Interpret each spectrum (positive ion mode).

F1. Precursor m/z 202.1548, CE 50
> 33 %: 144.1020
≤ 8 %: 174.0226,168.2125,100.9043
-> Ion formula C9H20N3O2+; adduct and structure open. Estimated probability 0.93. RT = 339 s.
Fragment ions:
m/z 144.1020 C7H14NO2+ (C2H6N2 lost)

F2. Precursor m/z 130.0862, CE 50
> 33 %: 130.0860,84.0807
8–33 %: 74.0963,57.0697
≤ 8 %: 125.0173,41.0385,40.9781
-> C6H12NO2+; most likely C6H11NO2 as [M+H]+. No structure assigned. Likely class: Carboxylic acids and derivatives. Estimated probability 1.00. RT = 340 s.
Fragment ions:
m/z 130.0860 C6H12NO2+ precursor
m/z 84.0807 C5H10N+ (CH2O2 lost)
m/z 74.0963 C4H12N+ (C2O2 lost)
m/z 57.0697 C4H9+ (C2H3NO2 lost)
m/z 41.0385 C3H5+ (C3H7NO2 lost)

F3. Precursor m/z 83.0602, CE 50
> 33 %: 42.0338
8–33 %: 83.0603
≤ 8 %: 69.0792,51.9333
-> Ion formula C4H7N2+; adduct and structure open. Estimated probability 1.00. RT = 340 s.
Fragment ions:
m/z 83.0603 C4H7N2+ precursor
m/z 42.0338 C2H4N+ (C2H3N lost)

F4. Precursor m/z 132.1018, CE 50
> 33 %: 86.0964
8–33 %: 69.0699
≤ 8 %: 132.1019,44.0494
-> Ion formula C6H14NO2+; adduct and structure open. Likely class: Carboxylic acids and derivatives. Estimated probability 1.00. RT = 340 s.
Fragment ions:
m/z 132.1019 C6H14NO2+ precursor
m/z 86.0964 C5H12N+ (CH2O2 lost)
m/z 69.0699 C5H9+ (CH5NO2 lost)
m/z 44.0494 C2H6N+ (C4H8O2 lost)

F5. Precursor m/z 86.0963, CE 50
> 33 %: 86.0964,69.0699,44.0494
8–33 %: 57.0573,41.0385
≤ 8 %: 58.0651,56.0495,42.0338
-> Ion formula C5H12N+; adduct and structure open. May be an in-source fragment. Estimated probability 1.00. RT = 340 s.
Fragment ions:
m/z 86.0964 C5H12N+ precursor
m/z 69.0699 C5H9+ (NH3 lost)
m/z 58.0651 C3H8N+ (C2H4 lost)
m/z 44.0494 C2H6N+ (C3H6 lost)
m/z 41.0385 C3H5+ (C2H7N lost)

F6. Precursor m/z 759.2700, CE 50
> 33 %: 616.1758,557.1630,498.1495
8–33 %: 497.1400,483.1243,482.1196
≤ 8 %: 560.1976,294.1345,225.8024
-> Unassigned. RT = 341 s

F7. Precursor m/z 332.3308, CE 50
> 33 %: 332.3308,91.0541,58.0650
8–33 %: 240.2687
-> [M]+ of C23H42N: Benzyl-dimethyl-tetradecylammonium, CCCCCCCCCCCCCC[N+](C)(C)Cc1ccccc1, or an isomer much like it. Likely class: Benzene and substituted derivatives. Estimated probability 0.97. RT = 342 s.
Fragment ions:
m/z 332.3308 C23H42N+ precursor
m/z 240.2687 C16H34N+ (C7H8 lost)
m/z 91.0541 C7H7+
m/z 58.0650 C3H8N+
Ranked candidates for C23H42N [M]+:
Benzyl-dimethyl-tetradecylammonium, CCCCCCCCCCCCCC[N+](C)(C)Cc1ccccc1, p=0.97
other, p=0.03

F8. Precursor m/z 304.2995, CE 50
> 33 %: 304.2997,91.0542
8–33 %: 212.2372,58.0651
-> [M]+ of C21H38N: Benzododecinium, CCCCCCCCCCCC[N+](C)(C)Cc1ccccc1, or an isomer much like it. Likely class: Benzene and substituted derivatives. Estimated probability 0.97. RT = 342 s.
Fragment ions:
m/z 304.2997 C21H38N+ precursor
m/z 212.2372 C14H30N+ (C7H8 lost)
m/z 91.0542 C7H7+
m/z 58.0651 C3H8N+
Ranked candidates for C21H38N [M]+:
Benzododecinium, CCCCCCCCCCCC[N+](C)(C)Cc1ccccc1, p=0.97
other, p=0.03

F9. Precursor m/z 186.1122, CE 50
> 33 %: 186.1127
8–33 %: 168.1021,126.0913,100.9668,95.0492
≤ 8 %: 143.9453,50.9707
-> Ion formula C9H16NO3+; adduct and structure open. Estimated probability 0.99. RT = 342 s.
Fragment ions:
m/z 186.1127 C9H16NO3+ precursor
m/z 168.1021 C9H14NO2+ (H2O lost)
m/z 126.0913 C7H12NO+ (C2H4O2 lost)
m/z 95.0492 C6H7O+ (C3H9NO2 lost)

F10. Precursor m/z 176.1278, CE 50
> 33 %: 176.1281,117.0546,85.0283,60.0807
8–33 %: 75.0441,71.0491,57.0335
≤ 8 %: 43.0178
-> Ion formula C8H18NO3+; adduct and structure open. Estimated probability 1.00. RT = 343 s.
Fragment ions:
m/z 176.1281 C8H18NO3+ precursor
m/z 117.0546 C5H9O3+ (C3H9N lost)
m/z 85.0283 C4H5O2+ (C4H13NO lost)
m/z 75.0441 C3H7O2+
m/z 71.0491 C4H7O+
m/z 60.0807 C3H10N+
m/z 57.0335 C3H5O+
m/z 43.0178 C2H3O+

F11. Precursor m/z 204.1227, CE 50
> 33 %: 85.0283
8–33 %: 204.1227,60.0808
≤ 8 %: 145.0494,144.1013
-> Level 2: Acetylcarnitine | C9H17NO4 | [M+H]+ | CC(=O)OC(CC(=O)[O-])C[N+](C)(C)C Lipid shorthand: CAR 2:0. Isomers are not excluded. (Lipids and lipid-like molecules > Fatty Acyls). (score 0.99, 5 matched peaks). RT = 343 s.
Fragment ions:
m/z 204.1227 C9H18NO4+ precursor
m/z 145.0494 C6H9O4+ (C3H9N lost)
m/z 144.1013 C7H14NO2+ (C2H4O2 lost)
m/z 85.0283 C4H5O2+ acylcarnitine marker
m/z 60.0808 C3H10N+ protonated trimethylamine

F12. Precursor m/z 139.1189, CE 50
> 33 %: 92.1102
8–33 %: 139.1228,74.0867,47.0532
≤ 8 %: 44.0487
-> No annotation. RT = 343 s

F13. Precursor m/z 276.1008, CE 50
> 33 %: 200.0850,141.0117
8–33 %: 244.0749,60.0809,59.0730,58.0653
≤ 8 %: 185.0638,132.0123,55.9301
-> Formula C10H17N3O4S ([M+H]+), rings plus double bonds: 4. No structure assigned. RT = 343 s.
Fragment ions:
m/z 244.0749 C9H14N3O3S+ (CH4O lost)
m/z 200.0850 C8H14N3OS+ (C2H4O3 lost)
m/z 185.0638 C9H13O2S+ (CH5N3O2 lost)
m/z 141.0117 C5H5N2OS+
m/z 60.0809 C3H10N+
m/z 58.0653 C3H8N+

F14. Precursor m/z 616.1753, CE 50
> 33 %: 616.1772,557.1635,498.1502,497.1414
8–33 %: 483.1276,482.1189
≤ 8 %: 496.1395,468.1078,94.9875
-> Unknown. RT = 343 s

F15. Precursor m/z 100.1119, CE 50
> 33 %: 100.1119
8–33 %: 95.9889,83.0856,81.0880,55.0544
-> Ion formula C6H14N+; adduct and structure open. Likely class: Organonitrogen compounds. Estimated probability 1.00. RT = 343 s.
Fragment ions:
m/z 100.1119 C6H14N+ precursor
m/z 83.0856 C6H11+ (NH3 lost)
m/z 55.0544 C4H7+ (C2H7N lost)

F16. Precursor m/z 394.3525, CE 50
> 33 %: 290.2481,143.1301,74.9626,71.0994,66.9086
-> Unassigned. RT = 344 s

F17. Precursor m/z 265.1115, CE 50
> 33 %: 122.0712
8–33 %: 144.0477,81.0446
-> Thiamine, C12H17N4OS, [M]+, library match (level 2). SMILES Cc1ncc(C[n+]2csc(CCO)c2C)c(=N)[nH]1. Belongs to Diazines. RT = 344 s.
Fragment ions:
m/z 144.0477 C6H10NOS+
m/z 122.0712 C6H8N3+
m/z 81.0446 C4H5N2+

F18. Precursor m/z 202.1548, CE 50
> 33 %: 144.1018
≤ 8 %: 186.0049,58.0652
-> Ion formula C9H20N3O2+; adduct and structure open. Estimated probability 0.97. RT = 344 s.
Fragment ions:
m/z 144.1018 C7H14NO2+ (C2H6N2 lost)
m/z 58.0652 C3H8N+

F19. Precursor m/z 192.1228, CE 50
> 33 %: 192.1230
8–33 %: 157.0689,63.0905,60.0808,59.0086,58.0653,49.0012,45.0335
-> Ion formula C8H18NO4+; adduct and structure open. Estimated probability 1.00. RT = 344 s.
Fragment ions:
m/z 192.1230 C8H18NO4+ precursor
m/z 60.0808 C3H10N+
m/z 58.0653 C3H8N+
m/z 45.0335 C2H5O+

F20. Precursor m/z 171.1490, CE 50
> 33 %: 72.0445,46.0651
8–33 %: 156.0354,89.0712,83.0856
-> C9H19N2O+; most likely C9H18N2O as [M+H]+. No structure assigned. Likely class: Organic carbonic acids and derivatives. Estimated probability 0.92. RT = 344 s.
Fragment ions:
m/z 89.0712 C3H9N2O+ (C6H10 lost)
m/z 83.0856 C6H11+ (C3H8N2O lost)
m/z 72.0445 C3H6NO+ (C6H13N lost)
m/z 46.0651 C2H8N+
Ranked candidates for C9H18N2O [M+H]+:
3-Cyclohexyl-1,1-dimethylurea, CN(C)C(=O)NC1CCCCC1, p=0.42
other, p=0.58

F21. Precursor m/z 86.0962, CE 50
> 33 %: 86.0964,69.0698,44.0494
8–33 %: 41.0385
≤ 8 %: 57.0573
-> Ion formula C5H12N+; adduct and structure open. May be an in-source fragment. Estimated probability 1.00. RT = 345 s.
Fragment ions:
m/z 86.0964 C5H12N+ precursor
m/z 69.0698 C5H9+ (NH3 lost)
m/z 44.0494 C2H6N+ (C3H6 lost)
m/z 41.0385 C3H5+ (C2H7N lost)

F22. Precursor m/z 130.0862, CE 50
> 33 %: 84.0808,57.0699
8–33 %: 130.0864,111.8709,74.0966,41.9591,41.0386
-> C6H12NO2+; most likely C6H11NO2 as [M+H]+. No structure assigned. Estimated probability 0.96. RT = 345 s.
Fragment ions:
m/z 130.0864 C6H12NO2+ precursor
m/z 84.0808 C5H10N+ (CH2O2 lost)
m/z 74.0966 C4H12N+ (C2O2 lost)
m/z 57.0699 C4H9+ (C2H3NO2 lost)
m/z 41.0386 C3H5+ (C3H7NO2 lost)
Ranked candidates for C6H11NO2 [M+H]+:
Pipecolic acid, O=C(O)C1CCCCN1, p=0.21
2-imino-4-methylpentanoic acid, CC(C)CC(=N)C(=O)O, p=0.03
other, p=0.76

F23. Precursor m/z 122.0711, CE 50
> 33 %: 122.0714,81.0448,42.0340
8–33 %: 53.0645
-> Ion formula C6H8N3+; adduct and structure open. Estimated probability 1.00. RT = 345 s.
Fragment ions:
m/z 122.0714 C6H8N3+ precursor
m/z 81.0448 C4H5N2+ (C2H3N lost)
m/z 42.0340 C2H4N+ (C4H4N2 lost)

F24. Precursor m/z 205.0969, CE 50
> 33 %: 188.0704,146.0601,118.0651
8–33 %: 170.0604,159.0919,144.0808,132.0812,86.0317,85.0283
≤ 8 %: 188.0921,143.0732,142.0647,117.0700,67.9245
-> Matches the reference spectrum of Tryptophan. Formula C11H12N2O2, ion [M+H]+, structure c1cccc2c(CC(N)C(=O)O)c[nH]c12. Alternative with the same formula: O=C(O)CNCc1c[nH]c2ccccc12. (Organoheterocyclic compounds > Indoles and derivatives). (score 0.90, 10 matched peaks). RT = 346 s.
Fragment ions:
m/z 188.0704 C11H10NO2+ (NH3 lost)
m/z 170.0604 C11H8NO+ (H2O + NH3 lost)
m/z 159.0919 C10H11N2+ (CH2O2 lost)
m/z 146.0601 C9H8NO+ (C2H5NO lost)
m/z 144.0808 C10H10N+ (CH3NO2 lost)
m/z 142.0647 C10H8N+ (CH5NO2 lost)
m/z 132.0812 C9H10N+ (C2H3NO2 lost)
m/z 118.0651 C8H8N+ (C3H5NO2 lost)
m/z 117.0700 C9H9+ (C2H4N2O2 lost)

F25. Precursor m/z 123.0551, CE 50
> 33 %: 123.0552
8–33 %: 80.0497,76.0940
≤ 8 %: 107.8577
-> C6H7N2O+; most likely C6H6N2O as [M+H]+. No structure assigned. Estimated probability 0.92. RT = 346 s.
Fragment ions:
m/z 123.0552 C6H7N2O+ precursor
m/z 80.0497 C5H6N+ (HNCO lost)
Ranked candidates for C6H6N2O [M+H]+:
Nicotinamide, NC(=O)c1cccnc1, p=0.43
Isonicotinamide, NC(=O)c1ccncc1, p=0.10
4H-pyrrolo[1,2-e][1,2,5]oxadiazine, C1=NOc2cccn2C1, p=0.06
other, p=0.41

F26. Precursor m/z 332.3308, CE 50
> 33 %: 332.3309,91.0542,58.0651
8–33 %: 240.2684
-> [M]+ of C23H42N: Benzyl-dimethyl-tetradecylammonium, CCCCCCCCCCCCCC[N+](C)(C)Cc1ccccc1, or an isomer much like it. Likely class: Benzene and substituted derivatives. Estimated probability 0.96. RT = 347 s.
Fragment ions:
m/z 332.3309 C23H42N+ precursor
m/z 240.2684 C16H34N+ (C7H8 lost)
m/z 91.0542 C7H7+
m/z 58.0651 C3H8N+
Ranked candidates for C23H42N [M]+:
Benzyl-dimethyl-tetradecylammonium, CCCCCCCCCCCCCC[N+](C)(C)Cc1ccccc1, p=0.96
other, p=0.04

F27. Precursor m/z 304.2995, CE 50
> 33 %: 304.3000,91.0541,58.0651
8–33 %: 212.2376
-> Ion formula C21H38N+; adduct and structure open. Likely class: Benzene and substituted derivatives. Estimated probability 1.00. RT = 347 s.
Fragment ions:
m/z 304.3000 C21H38N+ precursor
m/z 212.2376 C14H30N+ (C7H8 lost)
m/z 91.0541 C7H7+
m/z 58.0651 C3H8N+

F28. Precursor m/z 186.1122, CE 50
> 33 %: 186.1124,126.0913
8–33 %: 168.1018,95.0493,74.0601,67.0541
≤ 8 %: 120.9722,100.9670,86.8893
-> Ion formula C9H16NO3+; adduct and structure open. Estimated probability 1.00. RT = 347 s.
Fragment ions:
m/z 186.1124 C9H16NO3+ precursor
m/z 168.1018 C9H14NO2+ (H2O lost)
m/z 126.0913 C7H12NO+ (C2H4O2 lost)
m/z 95.0493 C6H7O+ (C3H9NO2 lost)
m/z 74.0601 C3H8NO+
m/z 67.0541 C5H7+

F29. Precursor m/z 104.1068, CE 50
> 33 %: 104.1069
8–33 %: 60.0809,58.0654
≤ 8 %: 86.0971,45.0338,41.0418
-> Ion formula C5H14NO+; adduct and structure open. Likely class: Organonitrogen compounds. Estimated probability 1.00. RT = 347 s.
Fragment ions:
m/z 104.1069 C5H14NO+ precursor
m/z 86.0971 C5H12N+ (H2O lost)
m/z 60.0809 C3H10N+ (C2H4O lost)
m/z 58.0654 C3H8N+ (C2H6O lost)
m/z 45.0338 C2H5O+ (C3H9N lost)

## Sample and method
Organism: Homo sapiens (uninfected)
Acquired on: Thermo Orbitrap Exploris 240
Time: 12 h
Dose: 41 µM
Material: red blood cells
Health: uninfected
Sample: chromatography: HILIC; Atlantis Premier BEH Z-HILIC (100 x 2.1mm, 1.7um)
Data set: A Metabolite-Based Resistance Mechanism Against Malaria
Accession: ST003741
